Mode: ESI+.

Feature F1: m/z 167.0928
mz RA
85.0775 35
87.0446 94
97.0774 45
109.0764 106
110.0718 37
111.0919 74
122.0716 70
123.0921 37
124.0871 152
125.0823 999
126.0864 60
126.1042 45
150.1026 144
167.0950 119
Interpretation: C7H11N4O+; most likely C7H10N4O as [M+H]+. No structure assigned. Class: Organonitrogen compounds. (p = 0.93). Retention 458 s.
Fragment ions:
  97.0774: C5H9N2+ loss of C2H2N2O
  109.0764: C6H9N2+ loss of CH2N2O
  111.0919: C6H11N2+ loss of CN2O
  122.0716: C6H8N3+ loss of CH3NO
  124.0871: C6H10N3+ loss of HNCO
  125.0823: C5H9N4+ loss of C2H2O
  167.0950: C7H11N4O+ precursor
Possible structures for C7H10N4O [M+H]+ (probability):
  CC(=O)Nc1nc(C)nc(C)n1 (in silico) (6%)
  CC(=O)Nc1nnc(C)c(C)n1 (in silico) (5%)
  N-[6-(methylamino)pyrimidin-4-yl]acetamide, CNc1cc(NC(C)=O)ncn1 (4%)
  none of these (85%)

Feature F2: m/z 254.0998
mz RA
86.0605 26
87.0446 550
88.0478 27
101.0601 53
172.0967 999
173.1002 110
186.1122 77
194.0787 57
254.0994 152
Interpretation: C10H17NNaO5+; most likely C10H17NO5 as [M+Na]+. No structure assigned. Class: Carboxylic acids and derivatives. This ion alone may not settle the call. (p = 0.91). Retention 461 s.
Fragment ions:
  87.0446: C4H7O2+
  101.0601: C5H9O2+
  172.0967: C8H14NO3+ loss of C2H3NaO2
  194.0787: C8H13NNaO3+ loss of C2H4O2
  254.0994: C10H17NNaO5+ precursor

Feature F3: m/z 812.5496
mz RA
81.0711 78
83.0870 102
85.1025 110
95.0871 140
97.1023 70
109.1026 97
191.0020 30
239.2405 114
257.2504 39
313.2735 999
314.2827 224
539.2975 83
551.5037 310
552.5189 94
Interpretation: No confident match or formula. Retention 461 s.

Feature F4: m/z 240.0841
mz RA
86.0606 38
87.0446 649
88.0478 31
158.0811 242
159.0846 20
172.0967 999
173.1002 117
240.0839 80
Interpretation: C9H15NNaO5+; most likely C9H15NO5 as [M+Na]+. No structure assigned. Class: Carboxylic acids and derivatives. This ion alone may not settle the call. (p = 0.92). Retention 462 s.
Fragment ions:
  87.0446: C4H7O2+
  158.0811: C7H12NO3+ loss of C2H3NaO2
  172.0967: C8H14NO3+ loss of CHNaO2
  240.0839: C9H15NNaO5+ precursor

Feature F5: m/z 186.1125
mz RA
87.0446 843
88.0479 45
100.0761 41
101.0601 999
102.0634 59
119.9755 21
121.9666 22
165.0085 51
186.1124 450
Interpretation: Ion formula C9H16NO3+; adduct and structure open. (p = 0.99). Retention 462 s.
Fragment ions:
  87.0446: C4H7O2+ loss of C5H9NO
  100.0761: C5H10NO+ loss of C4H6O2
  101.0601: C5H9O2+ loss of C4H7NO
  186.1124: C9H16NO3+ precursor

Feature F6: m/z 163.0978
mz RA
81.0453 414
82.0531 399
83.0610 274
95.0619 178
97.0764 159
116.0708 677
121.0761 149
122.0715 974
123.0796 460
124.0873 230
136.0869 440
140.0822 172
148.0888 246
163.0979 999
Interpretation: Ion formula C8H11N4+; adduct and structure open. (p = 1.00). Retention 463 s.
Fragment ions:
  81.0453: C4H5N2+ loss of C4H6N2
  83.0610: C4H7N2+ loss of C4H4N2
  97.0764: C5H9N2+ loss of C3H2N2
  121.0761: C7H9N2+ loss of CH2N2
  122.0715: C6H8N3+ loss of C2H3N
  123.0796: C6H9N3+•
  124.0873: C6H10N3+ loss of C2HN
  136.0869: C7H10N3+ loss of HCN
  163.0979: C8H11N4+ precursor

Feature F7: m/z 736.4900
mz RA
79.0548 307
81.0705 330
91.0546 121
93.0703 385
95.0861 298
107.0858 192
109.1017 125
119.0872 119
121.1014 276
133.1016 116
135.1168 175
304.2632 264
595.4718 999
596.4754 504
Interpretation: Fragments are those of a phosphatidylethanolamine. Mass fits PE 36:6, C41H70NO8P, as [M+H]+. Retention 463 s.
Fragment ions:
  79.0548: C6H7+
  81.0705: C6H9+
  91.0546: C7H7+
  93.0703: C7H9+
  95.0861: C7H11+
  107.0858: C8H11+
  109.1017: C8H13+
  121.1014: C9H13+
  133.1016: C10H13+
  135.1168: C10H15+

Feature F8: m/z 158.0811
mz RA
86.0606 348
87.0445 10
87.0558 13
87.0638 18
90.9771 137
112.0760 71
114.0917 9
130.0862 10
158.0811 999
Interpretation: Ion formula C7H12NO3+; adduct and structure open. (p = 1.00). Retention 463 s.
Fragment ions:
  86.0606: C4H8NO+ loss of C3H4O2
  112.0760: C6H10NO+ loss of CH2O2
  158.0811: C7H12NO3+ precursor

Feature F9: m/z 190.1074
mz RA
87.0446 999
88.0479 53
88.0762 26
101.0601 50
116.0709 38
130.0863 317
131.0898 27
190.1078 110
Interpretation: Ion formula C8H16NO4+; adduct and structure open. Class: Carboxylic acids and derivatives. (p = 1.00). Retention 465 s.
Fragment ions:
  87.0446: C4H7O2+
  101.0601: C5H9O2+ loss of C3H7NO2
  130.0863: C6H12NO2+ loss of C2H4O2
  190.1078: C8H16NO4+ precursor

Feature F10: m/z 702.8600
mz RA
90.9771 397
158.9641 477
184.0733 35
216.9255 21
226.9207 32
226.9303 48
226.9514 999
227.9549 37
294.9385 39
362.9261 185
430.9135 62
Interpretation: Unknown. Retention 466 s.

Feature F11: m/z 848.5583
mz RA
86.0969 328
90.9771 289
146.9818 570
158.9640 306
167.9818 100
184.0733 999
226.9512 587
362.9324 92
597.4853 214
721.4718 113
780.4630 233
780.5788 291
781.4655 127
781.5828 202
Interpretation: Unassigned. Retention 466 s.

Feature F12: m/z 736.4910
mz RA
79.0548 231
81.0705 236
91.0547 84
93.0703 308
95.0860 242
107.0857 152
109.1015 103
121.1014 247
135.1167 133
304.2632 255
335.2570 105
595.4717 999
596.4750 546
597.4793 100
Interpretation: Level 3: PE 36:6 | C41H70NO8P | [M+H]+. Retention 468 s.
Fragment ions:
  79.0548: C6H7+
  81.0705: C6H9+
  91.0547: C7H7+
  93.0703: C7H9+
  95.0860: C7H11+
  107.0857: C8H11+
  109.1015: C8H13+
  121.1014: C9H13+
  135.1167: C10H15+

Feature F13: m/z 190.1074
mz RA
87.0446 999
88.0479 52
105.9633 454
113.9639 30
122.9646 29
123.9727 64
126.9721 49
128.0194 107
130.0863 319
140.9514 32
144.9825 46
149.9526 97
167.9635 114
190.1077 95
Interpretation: Ion formula C8H16NO4+; adduct and structure open. Class: Carboxylic acids and derivatives. (p = 0.99). Retention 471 s.
Fragment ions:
  87.0446: C4H7O2+
  130.0863: C6H12NO2+ loss of C2H4O2
  190.1077: C8H16NO4+ precursor

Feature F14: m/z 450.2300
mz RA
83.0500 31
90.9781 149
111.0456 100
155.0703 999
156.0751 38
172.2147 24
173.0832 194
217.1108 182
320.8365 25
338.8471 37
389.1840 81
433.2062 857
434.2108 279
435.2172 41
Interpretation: Unassigned. Retention 473 s.

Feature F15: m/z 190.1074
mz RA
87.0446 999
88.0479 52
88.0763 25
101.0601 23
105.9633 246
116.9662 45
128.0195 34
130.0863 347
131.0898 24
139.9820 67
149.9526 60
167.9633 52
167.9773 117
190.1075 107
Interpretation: Ion formula C8H16NO4+; adduct and structure open. (p = 0.99). Retention 476 s.
Fragment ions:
  87.0446: C4H7O2+
  130.0863: C6H12NO2+ loss of C2H4O2
  190.1075: C8H16NO4+ precursor

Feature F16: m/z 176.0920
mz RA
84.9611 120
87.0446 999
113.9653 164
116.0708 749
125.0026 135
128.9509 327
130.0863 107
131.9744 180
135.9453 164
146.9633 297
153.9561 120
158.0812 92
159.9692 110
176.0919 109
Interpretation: C7H14NO4+; most likely C7H13NO4 as [M+H]+. No structure assigned. Class: Carboxylic acids and derivatives. (p = 0.98). Retention 476 s.
Fragment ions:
  87.0446: C4H7O2+ loss of C3H7NO2
  116.0708: C5H10NO2+ loss of C2H4O2
  130.0863: C6H12NO2+ loss of CH2O2
  158.0812: C7H12NO3+ loss of H2O
  176.0919: C7H14NO4+ precursor

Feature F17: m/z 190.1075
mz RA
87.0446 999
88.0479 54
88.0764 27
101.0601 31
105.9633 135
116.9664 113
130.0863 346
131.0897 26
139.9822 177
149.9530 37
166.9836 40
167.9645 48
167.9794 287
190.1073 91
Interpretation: Ion formula C8H16NO4+; adduct and structure open. (p = 1.00). Retention 481 s.
Fragment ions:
  87.0446: C4H7O2+
  130.0863: C6H12NO2+ loss of C2H4O2
  190.1073: C8H16NO4+ precursor

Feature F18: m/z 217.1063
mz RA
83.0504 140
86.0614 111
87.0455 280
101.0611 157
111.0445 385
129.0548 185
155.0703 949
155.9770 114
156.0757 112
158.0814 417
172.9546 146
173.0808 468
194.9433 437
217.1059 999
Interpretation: Unassigned. Retention 485 s.

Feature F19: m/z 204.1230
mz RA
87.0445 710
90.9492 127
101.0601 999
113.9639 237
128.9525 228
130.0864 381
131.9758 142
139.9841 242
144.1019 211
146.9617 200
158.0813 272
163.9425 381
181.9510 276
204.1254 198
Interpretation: Ion formula C9H18NO4+; adduct and structure open. Class: Carboxylic acids and derivatives. (p = 0.99). Retention 486 s.
Fragment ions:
  87.0445: C4H7O2+
  101.0601: C5H9O2+
  130.0864: C6H12NO2+ loss of C3H6O2
  144.1019: C7H14NO2+ loss of C2H4O2
  158.0813: C7H12NO3+ loss of C2H6O
  204.1254: C9H18NO4+ precursor

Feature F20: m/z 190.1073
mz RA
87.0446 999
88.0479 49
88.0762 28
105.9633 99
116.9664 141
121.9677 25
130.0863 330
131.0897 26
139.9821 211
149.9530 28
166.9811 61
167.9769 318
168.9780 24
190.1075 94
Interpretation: Ion formula C8H16NO4+; adduct and structure open. (p = 1.00). Retention 487 s.
Fragment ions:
  87.0446: C4H7O2+
  130.0863: C6H12NO2+ loss of C2H4O2
  190.1075: C8H16NO4+ precursor

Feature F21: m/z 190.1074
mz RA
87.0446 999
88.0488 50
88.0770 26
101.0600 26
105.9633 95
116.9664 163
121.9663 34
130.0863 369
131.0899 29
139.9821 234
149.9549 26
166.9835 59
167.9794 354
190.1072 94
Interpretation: Ion formula C8H16NO4+; adduct and structure open. Class: Carboxylic acids and derivatives. (p = 1.00). Retention 492 s.
Fragment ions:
  87.0446: C4H7O2+
  130.0863: C6H12NO2+ loss of C2H4O2
  190.1072: C8H16NO4+ precursor

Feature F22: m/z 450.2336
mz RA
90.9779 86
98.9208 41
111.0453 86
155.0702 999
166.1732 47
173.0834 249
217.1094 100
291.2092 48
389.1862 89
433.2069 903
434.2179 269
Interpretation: Ion formula C20H36NO10+; adduct and structure open. (p = 0.99). Retention 493 s.
Fragment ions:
  111.0453: C6H7O2+
  155.0702: C8H11O3+
  173.0834: C11H11NO+•
  433.2069: C20H33O10+ loss of NH3
  434.2179: C20H34O10+•

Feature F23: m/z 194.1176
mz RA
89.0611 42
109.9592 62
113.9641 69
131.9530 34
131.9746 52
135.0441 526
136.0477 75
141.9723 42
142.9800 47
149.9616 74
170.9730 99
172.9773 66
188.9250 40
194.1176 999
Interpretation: Ion formula C11H16NO2+; adduct and structure open. (p = 0.95). Retention 495 s.
Fragment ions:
  135.0441: C8H7O2+ loss of C3H9N
  194.1176: C11H16NO2+ precursor

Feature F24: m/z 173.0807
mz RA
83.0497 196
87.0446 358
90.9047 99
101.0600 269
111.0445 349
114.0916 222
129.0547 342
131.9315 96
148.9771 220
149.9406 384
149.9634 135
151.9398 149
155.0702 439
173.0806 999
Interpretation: Ion formula C8H13O4+; adduct and structure open. (p = 0.99). Retention 501 s.
Fragment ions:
  83.0497: C5H7O+ loss of C3H6O3
  87.0446: C4H7O2+ loss of C4H6O2
  101.0600: C5H9O2+ loss of C3H4O2
  111.0445: C6H7O2+ loss of C2H6O2
  129.0547: C6H9O3+ loss of C2H4O
  155.0702: C8H11O3+ loss of H2O
  173.0806: C8H13O4+ precursor

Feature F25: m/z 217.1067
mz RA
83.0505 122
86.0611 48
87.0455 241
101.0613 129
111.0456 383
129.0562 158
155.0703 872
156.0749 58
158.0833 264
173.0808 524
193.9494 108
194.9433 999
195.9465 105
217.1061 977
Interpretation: No annotation. Retention 501 s.

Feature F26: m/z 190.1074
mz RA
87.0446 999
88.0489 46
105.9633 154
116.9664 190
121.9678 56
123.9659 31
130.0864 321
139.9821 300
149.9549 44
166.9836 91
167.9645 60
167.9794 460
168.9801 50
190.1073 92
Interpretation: Ion formula C8H16NO4+; adduct and structure open. This ion alone may not settle the call. (p = 0.94). Retention 503 s.
Fragment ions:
  87.0446: C4H7O2+
  190.1073: C8H16NO4+ precursor

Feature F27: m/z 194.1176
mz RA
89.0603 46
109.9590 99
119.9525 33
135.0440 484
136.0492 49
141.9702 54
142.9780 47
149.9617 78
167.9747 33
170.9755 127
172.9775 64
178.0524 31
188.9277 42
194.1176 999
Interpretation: Ion formula C11H16NO2+; adduct and structure open. (p = 0.96). Retention 506 s.
Fragment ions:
  135.0440: C8H7O2+ loss of C3H9N
  194.1176: C11H16NO2+ precursor

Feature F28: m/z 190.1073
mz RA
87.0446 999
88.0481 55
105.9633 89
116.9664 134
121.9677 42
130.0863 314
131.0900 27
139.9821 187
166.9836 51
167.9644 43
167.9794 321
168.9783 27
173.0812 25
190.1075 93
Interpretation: Ion formula C8H16NO4+; adduct and structure open. Class: Carboxylic acids and derivatives. (p = 1.00). Retention 508 s.
Fragment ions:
  87.0446: C4H7O2+
  130.0863: C6H12NO2+ loss of C2H4O2
  190.1075: C8H16NO4+ precursor

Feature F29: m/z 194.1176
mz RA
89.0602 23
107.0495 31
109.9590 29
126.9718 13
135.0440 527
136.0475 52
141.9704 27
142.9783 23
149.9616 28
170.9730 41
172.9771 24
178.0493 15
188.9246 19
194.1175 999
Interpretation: Ion formula C11H16NO2+; adduct and structure open. (p = 0.99). Retention 512 s.
Fragment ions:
  107.0495: C7H7O+ loss of C4H9NO
  135.0440: C8H7O2+ loss of C3H9N
  194.1175: C11H16NO2+ precursor

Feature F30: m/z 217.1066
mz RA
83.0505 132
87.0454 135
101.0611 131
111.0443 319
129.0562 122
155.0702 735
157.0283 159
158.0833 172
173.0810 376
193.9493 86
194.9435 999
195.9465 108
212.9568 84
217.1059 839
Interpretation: No annotation. Retention 512 s.

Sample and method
Source: Zea mays
Mass spectrometer: Q-Exactive
Run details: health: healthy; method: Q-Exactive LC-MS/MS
Title: 3D-Maize I
Keywords: Maize, Metabolomics, LC-MS/MS
Accession: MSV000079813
